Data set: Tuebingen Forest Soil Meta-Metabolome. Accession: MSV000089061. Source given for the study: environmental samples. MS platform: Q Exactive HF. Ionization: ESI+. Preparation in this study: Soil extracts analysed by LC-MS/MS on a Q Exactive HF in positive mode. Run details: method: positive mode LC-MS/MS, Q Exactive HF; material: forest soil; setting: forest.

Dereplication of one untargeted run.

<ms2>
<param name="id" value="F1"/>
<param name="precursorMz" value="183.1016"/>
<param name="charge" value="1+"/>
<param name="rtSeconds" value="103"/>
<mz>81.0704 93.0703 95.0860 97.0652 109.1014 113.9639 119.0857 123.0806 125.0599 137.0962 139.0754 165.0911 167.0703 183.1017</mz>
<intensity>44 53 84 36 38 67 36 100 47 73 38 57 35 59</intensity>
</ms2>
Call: Composition C10H15O3+; not identified further. Confidence 1.00.
Peak formulas, by exact mass: 81.0704: C6H9+ (C4H6O3 lost) | 93.0703: C7H9+ (C3H6O3 lost) | 95.0860: C7H11+ (C3H4O3 lost) | 97.0652: C6H9O+ (C4H6O2 lost) | 109.1014: C8H13+ (C2H2O3 lost) | 119.0857: C9H11+ (CH2O2 + H2O lost) | 125.0599: C7H9O2+ (C3H6O lost) | 137.0962: C9H13O+ (CH2O2 lost) | 139.0754: C8H11O2+ (C2H4O lost) | 165.0911: C10H13O2+ (H2O lost) | 167.0703: C9H11O3+ (CH4 lost) | 183.1017: C10H15O3+ precursor

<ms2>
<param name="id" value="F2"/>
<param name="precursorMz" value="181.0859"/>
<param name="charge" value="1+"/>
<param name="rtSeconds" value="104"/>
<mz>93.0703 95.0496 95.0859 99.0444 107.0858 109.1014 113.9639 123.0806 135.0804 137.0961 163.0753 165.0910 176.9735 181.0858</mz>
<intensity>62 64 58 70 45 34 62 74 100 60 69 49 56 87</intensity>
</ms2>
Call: Composition C10H13O3+; not identified further. May be an in-source fragment. Confidence 1.00.
Peak formulas, by exact mass: 93.0703: C7H9+ (C3H4O3 lost) | 95.0496: C6H7O+ (C4H6O2 lost) | 95.0859: C7H11+ (C3H2O3 lost) | 99.0444: C5H7O2+ (C5H6O lost) | 107.0858: C8H11+ (C2H2O3 lost) | 109.1014: C8H13+ (C2O3 lost) | 137.0961: C9H13O+ (CO2 lost) | 163.0753: C10H11O2+ (H2O lost) | 181.0858: C10H13O3+ precursor

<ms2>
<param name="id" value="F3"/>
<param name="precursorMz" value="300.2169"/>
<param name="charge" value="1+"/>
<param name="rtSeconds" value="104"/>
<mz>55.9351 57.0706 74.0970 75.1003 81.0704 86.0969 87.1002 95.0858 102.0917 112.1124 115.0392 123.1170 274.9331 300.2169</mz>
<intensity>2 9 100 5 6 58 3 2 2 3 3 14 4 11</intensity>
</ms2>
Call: Composition C16H30NO4+; not identified further. Confidence 0.97.
Peak formulas, by exact mass: 57.0706: C4H9+ | 74.0970: C4H12N+ | 81.0704: C6H9+ | 86.0969: C5H12N+ | 123.1170: C9H15+ (C7H15NO4 lost) | 300.2169: C16H30NO4+ precursor

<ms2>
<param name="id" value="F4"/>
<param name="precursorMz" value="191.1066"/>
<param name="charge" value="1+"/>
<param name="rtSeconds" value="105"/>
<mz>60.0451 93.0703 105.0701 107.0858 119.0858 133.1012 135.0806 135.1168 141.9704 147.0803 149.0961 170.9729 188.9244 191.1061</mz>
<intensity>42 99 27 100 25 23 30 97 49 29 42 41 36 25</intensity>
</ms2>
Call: Composition C12H15O2+; not identified further. Confidence 1.00.
Peak formulas, by exact mass: 93.0703: C7H9+ (C5H6O2 lost) | 105.0701: C8H9+ (C4H6O2 lost) | 107.0858: C8H11+ (C4H4O2 lost) | 119.0858: C9H11+ (C3H4O2 lost) | 135.1168: C10H15+ (C2O2 lost) | 191.1061: C12H15O2+ precursor

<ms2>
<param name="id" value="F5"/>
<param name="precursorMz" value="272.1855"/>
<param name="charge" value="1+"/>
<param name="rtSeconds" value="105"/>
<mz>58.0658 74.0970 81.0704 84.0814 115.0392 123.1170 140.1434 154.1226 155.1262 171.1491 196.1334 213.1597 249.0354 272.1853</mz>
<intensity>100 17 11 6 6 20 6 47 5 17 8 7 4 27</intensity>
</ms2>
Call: Likely formula C14H25NO4 ([M+H]+, ion C14H26NO4+). Confidence 0.98.
Peak formulas, by exact mass: 58.0658: C3H8N+ | 74.0970: C4H12N+ (C10H14O4 lost) | 81.0704: C6H9+ (C8H17NO4 lost) | 84.0814: C5H10N+ (C9H16O4 lost) | 115.0392: C5H7O3+ (C9H19NO lost) | 123.1170: C9H15+ (C5H11NO4 lost) | 140.1434: C9H18N+ (C5H8O4 lost) | 154.1226: C9H16NO+ (C5H10O3 lost) | 196.1334: C11H18NO2+ (C3H8O2 lost) | 272.1853: C14H26NO4+ precursor
Structure candidates for C14H25NO4 [M+H]+, most likely first: CC1(C)CC(OC(=O)CCCC(=O)O)CC(C)(C)N1 (11%) | COC(=O)CCC(=O)OC1CC(C)(C)NC(C)(C)C1 (9%) | something else (80%)

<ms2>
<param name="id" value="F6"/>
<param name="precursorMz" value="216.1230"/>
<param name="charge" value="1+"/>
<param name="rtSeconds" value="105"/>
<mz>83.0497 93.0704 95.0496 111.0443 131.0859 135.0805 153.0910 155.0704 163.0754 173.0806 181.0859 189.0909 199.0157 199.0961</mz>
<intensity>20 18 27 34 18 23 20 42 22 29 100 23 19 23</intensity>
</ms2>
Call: Likely formula C10H14O4 ([M+NH4]+, ion C10H18NO4+). Confidence 0.99.
Peak formulas, by exact mass: 83.0497: C5H7O+ (C5H11NO3 lost) | 93.0704: C7H9+ (C3H9NO4 lost) | 95.0496: C6H7O+ (C4H11NO3 lost) | 111.0443: C6H7O2+ (C4H11NO2 lost) | 153.0910: C9H13O2+ (CH5NO2 lost) | 155.0704: C8H11O3+ (C2H7NO lost) | 163.0754: C10H11O2+ (2 H2O + NH3 lost) | 173.0806: C8H13O4+ (C2H5N lost) | 181.0859: C10H13O3+ (H2O + NH3 lost) | 199.0961: C10H15O4+ (NH3 lost)

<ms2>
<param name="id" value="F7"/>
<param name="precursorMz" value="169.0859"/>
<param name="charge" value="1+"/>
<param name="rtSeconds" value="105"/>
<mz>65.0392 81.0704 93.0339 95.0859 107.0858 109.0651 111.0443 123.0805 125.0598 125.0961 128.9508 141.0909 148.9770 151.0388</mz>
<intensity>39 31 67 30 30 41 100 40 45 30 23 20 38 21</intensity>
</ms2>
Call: Likely formula C9H12O3 ([M+H]+, ion C9H13O3+). Confidence 0.83.
Peak formulas, by exact mass: 65.0392: C5H5+ (C4H8O3 lost) | 81.0704: C6H9+ (C3H4O3 lost) | 93.0339: C6H5O+ (C3H8O2 lost) | 95.0859: C7H11+ (C2H2O3 lost) | 107.0858: C8H11+ (CH2O3 lost) | 109.0651: C7H9O+ (C2H4O2 lost) | 111.0443: C6H7O2+ (C3H6O lost) | 125.0598: C7H9O2+ (C2H4O lost) | 125.0961: C8H13O+ (CO2 lost) | 141.0909: C8H13O2+ (CO lost)

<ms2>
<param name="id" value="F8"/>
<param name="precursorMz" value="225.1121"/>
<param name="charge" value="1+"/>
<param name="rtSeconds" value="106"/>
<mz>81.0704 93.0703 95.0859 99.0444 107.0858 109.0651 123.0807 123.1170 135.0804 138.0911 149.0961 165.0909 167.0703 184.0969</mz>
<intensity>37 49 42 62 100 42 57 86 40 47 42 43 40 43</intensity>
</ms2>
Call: Composition C12H17O4+; not identified further. Confidence 0.99.
Peak formulas, by exact mass: 81.0704: C6H9+ (C6H8O4 lost) | 93.0703: C7H9+ (C5H8O4 lost) | 95.0859: C7H11+ (C5H6O4 lost) | 99.0444: C5H7O2+ (C7H10O2 lost) | 107.0858: C8H11+ (C4H6O4 lost) | 109.0651: C7H9O+ (C5H8O3 lost) | 123.1170: C9H15+ (C3H2O4 lost) | 165.0909: C10H13O2+ (C2H4O2 lost) | 167.0703: C9H11O3+ (C3H6O lost)

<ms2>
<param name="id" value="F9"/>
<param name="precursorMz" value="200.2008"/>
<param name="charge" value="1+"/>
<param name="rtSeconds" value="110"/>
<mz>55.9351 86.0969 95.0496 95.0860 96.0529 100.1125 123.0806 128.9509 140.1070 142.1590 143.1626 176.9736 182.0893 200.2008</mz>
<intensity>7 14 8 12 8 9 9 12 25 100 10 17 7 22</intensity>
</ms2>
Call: Likely formula C12H25NO ([M+H]+, ion C12H26NO+). Confidence 0.96.
Peak formulas, by exact mass: 86.0969: C5H12N+ (C7H14O lost) | 95.0860: C7H11+ (C5H15NO lost) | 100.1125: C6H14N+ (C6H12O lost) | 142.1590: C9H20N+ (C3H6O lost) | 200.2008: C12H26NO+ precursor

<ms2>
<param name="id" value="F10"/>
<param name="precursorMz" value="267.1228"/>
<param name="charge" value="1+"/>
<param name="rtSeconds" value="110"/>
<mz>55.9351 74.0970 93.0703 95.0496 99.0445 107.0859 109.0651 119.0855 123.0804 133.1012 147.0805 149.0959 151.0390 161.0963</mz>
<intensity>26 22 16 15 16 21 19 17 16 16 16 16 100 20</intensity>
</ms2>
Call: Composition C14H19O5+; not identified further. Confidence 0.99.
Peak formulas, by exact mass: 93.0703: C7H9+ (C7H10O5 lost) | 95.0496: C6H7O+ (C8H12O4 lost) | 99.0445: C5H7O2+ (C9H12O3 lost) | 107.0859: C8H11+ (C6H8O5 lost) | 109.0651: C7H9O+ (C7H10O4 lost) | 119.0855: C9H11+ (C5H8O5 lost) | 151.0390: C8H7O3+ (C6H12O2 lost) | 161.0963: C11H13O+ (C3H6O4 lost)

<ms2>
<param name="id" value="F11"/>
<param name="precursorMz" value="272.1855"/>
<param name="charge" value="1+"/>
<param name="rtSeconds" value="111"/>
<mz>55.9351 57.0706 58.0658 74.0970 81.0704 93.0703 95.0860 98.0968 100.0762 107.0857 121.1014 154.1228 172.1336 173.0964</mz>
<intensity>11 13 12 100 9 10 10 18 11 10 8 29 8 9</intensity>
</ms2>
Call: Composition C14H26NO4+; not identified further. Confidence 0.98.
Peak formulas, by exact mass: 57.0706: C4H9+ | 81.0704: C6H9+ (C8H17NO4 lost) | 93.0703: C7H9+ (C7H17NO4 lost) | 95.0860: C7H11+ (C7H15NO4 lost) | 107.0857: C8H11+ (C6H15NO4 lost) | 154.1228: C9H16NO+ (C5H10O3 lost) | 172.1336: C9H18NO2+ (C5H8O2 lost) | 173.0964: C12H13O+ (C2H13NO3 lost)

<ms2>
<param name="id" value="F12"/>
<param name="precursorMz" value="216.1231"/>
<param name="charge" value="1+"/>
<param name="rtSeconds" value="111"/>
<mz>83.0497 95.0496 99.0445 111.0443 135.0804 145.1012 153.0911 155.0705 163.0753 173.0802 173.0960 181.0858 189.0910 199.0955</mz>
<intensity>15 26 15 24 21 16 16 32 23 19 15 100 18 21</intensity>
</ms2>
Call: Likely formula C10H14O4 ([M+NH4]+, ion C10H18NO4+). Confidence 0.99.
Peak formulas, by exact mass: 83.0497: C5H7O+ (C5H11NO3 lost) | 95.0496: C6H7O+ (C4H11NO3 lost) | 99.0445: C5H7O2+ (C5H11NO2 lost) | 111.0443: C6H7O2+ (C4H11NO2 lost) | 153.0911: C9H13O2+ (CH5NO2 lost) | 155.0705: C8H11O3+ (C2H7NO lost) | 163.0753: C10H11O2+ (2 H2O + NH3 lost) | 173.0802: C8H13O4+ (C2H5N lost) | 181.0858: C10H13O3+ (H2O + NH3 lost)

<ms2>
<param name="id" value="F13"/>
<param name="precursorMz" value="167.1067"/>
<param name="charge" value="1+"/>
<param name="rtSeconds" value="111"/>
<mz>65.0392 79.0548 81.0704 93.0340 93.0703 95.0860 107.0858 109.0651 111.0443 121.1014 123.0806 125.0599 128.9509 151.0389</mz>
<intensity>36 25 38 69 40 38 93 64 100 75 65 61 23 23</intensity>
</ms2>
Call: Composition C10H15O2+; not identified further. Confidence 1.00.
Peak formulas, by exact mass: 65.0392: C5H5+ (C5H10O2 lost) | 79.0548: C6H7+ (C4H8O2 lost) | 81.0704: C6H9+ (C4H6O2 lost) | 93.0340: C6H5O+ (C4H10O lost) | 93.0703: C7H9+ (C3H6O2 lost) | 95.0860: C7H11+ (C3H4O2 lost) | 107.0858: C8H11+ (C2H4O2 lost) | 109.0651: C7H9O+ (C3H6O lost) | 111.0443: C6H7O2+ (C4H8 lost) | 125.0599: C7H9O2+ (C3H6 lost)

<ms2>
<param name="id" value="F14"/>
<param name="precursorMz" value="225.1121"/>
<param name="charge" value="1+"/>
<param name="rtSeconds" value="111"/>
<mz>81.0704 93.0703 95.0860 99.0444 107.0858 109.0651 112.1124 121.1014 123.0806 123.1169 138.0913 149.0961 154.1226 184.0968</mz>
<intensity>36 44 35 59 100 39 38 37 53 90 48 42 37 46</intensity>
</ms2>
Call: Likely formula C12H16O4 ([M+H]+, ion C12H17O4+). Confidence 0.92.
Peak formulas, by exact mass: 81.0704: C6H9+ (C6H8O4 lost) | 93.0703: C7H9+ (C5H8O4 lost) | 95.0860: C7H11+ (C5H6O4 lost) | 99.0444: C5H7O2+ (C7H10O2 lost) | 107.0858: C8H11+ (C4H6O4 lost) | 109.0651: C7H9O+ (C5H8O3 lost) | 123.1169: C9H15+ (C3H2O4 lost)

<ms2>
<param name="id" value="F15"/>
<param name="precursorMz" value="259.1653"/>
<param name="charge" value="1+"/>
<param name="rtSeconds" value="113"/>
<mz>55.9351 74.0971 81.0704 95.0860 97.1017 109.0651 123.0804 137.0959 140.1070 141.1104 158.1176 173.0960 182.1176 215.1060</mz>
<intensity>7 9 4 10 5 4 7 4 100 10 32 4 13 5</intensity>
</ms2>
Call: Composition C12H23N2O4+; not identified further. Confidence 1.00.
Peak formulas, by exact mass: 74.0971: C4H12N+ (C8H11NO4 lost) | 81.0704: C6H9+ (C6H14N2O4 lost) | 95.0860: C7H11+ (C5H12N2O4 lost) | 97.1017: C7H13+ (C5H10N2O4 lost) | 137.0959: C9H13O+ (C3H10N2O3 lost) | 140.1070: C8H14NO+ (C4H9NO3 lost) | 158.1176: C8H16NO2+ (C4H7NO2 lost) | 182.1176: C10H16NO2+ (C2H7NO2 lost)

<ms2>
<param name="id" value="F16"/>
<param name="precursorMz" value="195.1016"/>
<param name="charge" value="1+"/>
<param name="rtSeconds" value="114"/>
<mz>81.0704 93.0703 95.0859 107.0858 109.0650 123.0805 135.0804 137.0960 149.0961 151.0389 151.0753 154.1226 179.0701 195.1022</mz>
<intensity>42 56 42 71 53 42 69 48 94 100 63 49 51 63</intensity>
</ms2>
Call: Composition C11H15O3+; not identified further. Confidence 1.00.
Peak formulas, by exact mass: 81.0704: C6H9+ (C5H6O3 lost) | 93.0703: C7H9+ (C4H6O3 lost) | 95.0859: C7H11+ (C4H4O3 lost) | 107.0858: C8H11+ (C3H4O3 lost) | 109.0650: C7H9O+ (C4H6O2 lost) | 137.0960: C9H13O+ (C2H2O2 lost) | 151.0389: C8H7O3+ (C3H8 lost) | 151.0753: C9H11O2+ (C2H4O lost) | 179.0701: C10H11O3+ (CH4 lost) | 195.1022: C11H15O3+ precursor

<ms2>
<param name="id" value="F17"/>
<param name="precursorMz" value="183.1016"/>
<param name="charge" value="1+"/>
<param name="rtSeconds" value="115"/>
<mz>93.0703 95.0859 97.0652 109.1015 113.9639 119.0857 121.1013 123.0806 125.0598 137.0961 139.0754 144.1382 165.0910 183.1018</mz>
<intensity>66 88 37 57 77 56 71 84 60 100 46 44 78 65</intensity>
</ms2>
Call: Composition C10H15O3+; not identified further. Confidence 1.00.
Peak formulas, by exact mass: 93.0703: C7H9+ (C3H6O3 lost) | 95.0859: C7H11+ (C3H4O3 lost) | 97.0652: C6H9O+ (C4H6O2 lost) | 109.1015: C8H13+ (C2H2O3 lost) | 119.0857: C9H11+ (CH2O2 + H2O lost) | 125.0598: C7H9O2+ (C3H6O lost) | 137.0961: C9H13O+ (CH2O2 lost) | 139.0754: C8H11O2+ (C2H4O lost) | 165.0910: C10H13O2+ (H2O lost) | 183.1018: C10H15O3+ precursor

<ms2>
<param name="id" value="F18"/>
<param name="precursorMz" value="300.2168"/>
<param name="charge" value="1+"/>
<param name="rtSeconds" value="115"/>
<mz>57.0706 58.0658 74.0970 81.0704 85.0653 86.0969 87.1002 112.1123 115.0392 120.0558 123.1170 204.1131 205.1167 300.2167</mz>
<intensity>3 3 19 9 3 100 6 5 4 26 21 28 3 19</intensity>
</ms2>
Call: Composition C16H30NO4+; not identified further. Confidence 0.97.
Peak formulas, by exact mass: 74.0970: C4H12N+ | 81.0704: C6H9+ | 86.0969: C5H12N+ | 112.1123: C7H14N+ (C9H16O4 lost) | 115.0392: C5H7O3+ (C11H23NO lost) | 123.1170: C9H15+ (C7H15NO4 lost) | 300.2167: C16H30NO4+ precursor

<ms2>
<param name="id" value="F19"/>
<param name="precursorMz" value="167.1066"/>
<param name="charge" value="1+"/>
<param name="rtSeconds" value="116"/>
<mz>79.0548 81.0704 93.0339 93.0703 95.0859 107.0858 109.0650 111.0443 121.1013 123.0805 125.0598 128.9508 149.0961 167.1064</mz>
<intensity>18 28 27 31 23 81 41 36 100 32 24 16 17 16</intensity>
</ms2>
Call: Composition C10H15O2+; not identified further. Confidence 1.00.
Peak formulas, by exact mass: 79.0548: C6H7+ (C4H8O2 lost) | 81.0704: C6H9+ (C4H6O2 lost) | 93.0339: C6H5O+ (C4H10O lost) | 93.0703: C7H9+ (C3H6O2 lost) | 95.0859: C7H11+ (C3H4O2 lost) | 107.0858: C8H11+ (C2H4O2 lost) | 109.0650: C7H9O+ (C3H6O lost) | 111.0443: C6H7O2+ (C4H8 lost) | 125.0598: C7H9O2+ (C3H6 lost) | 167.1064: C10H15O2+ precursor

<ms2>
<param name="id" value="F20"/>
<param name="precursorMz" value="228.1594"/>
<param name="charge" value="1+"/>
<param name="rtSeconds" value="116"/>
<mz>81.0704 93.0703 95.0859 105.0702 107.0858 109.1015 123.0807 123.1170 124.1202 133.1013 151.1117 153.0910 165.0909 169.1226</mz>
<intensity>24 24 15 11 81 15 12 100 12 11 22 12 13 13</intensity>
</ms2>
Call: Likely formula C12H18O3 ([M+NH4]+, ion C12H22NO3+). Likely class: Prenol lipids. Confidence 0.97.
Peak formulas, by exact mass: 81.0704: C6H9+ (C6H13NO3 lost) | 93.0703: C7H9+ (C5H13NO3 lost) | 95.0859: C7H11+ (C5H11NO3 lost) | 105.0702: C8H9+ (C4H13NO3 lost) | 107.0858: C8H11+ (C4H11NO3 lost) | 109.1015: C8H13+ (C4H9NO3 lost) | 123.1170: C9H15+ (C3H7NO3 lost) | 151.1117: C10H15O+ (C2H7NO2 lost) | 153.0910: C9H13O2+ (C3H9NO lost) | 165.0909: C10H13O2+ (C2H9NO lost) | 169.1226: C10H17O2+ (C2H5NO lost)
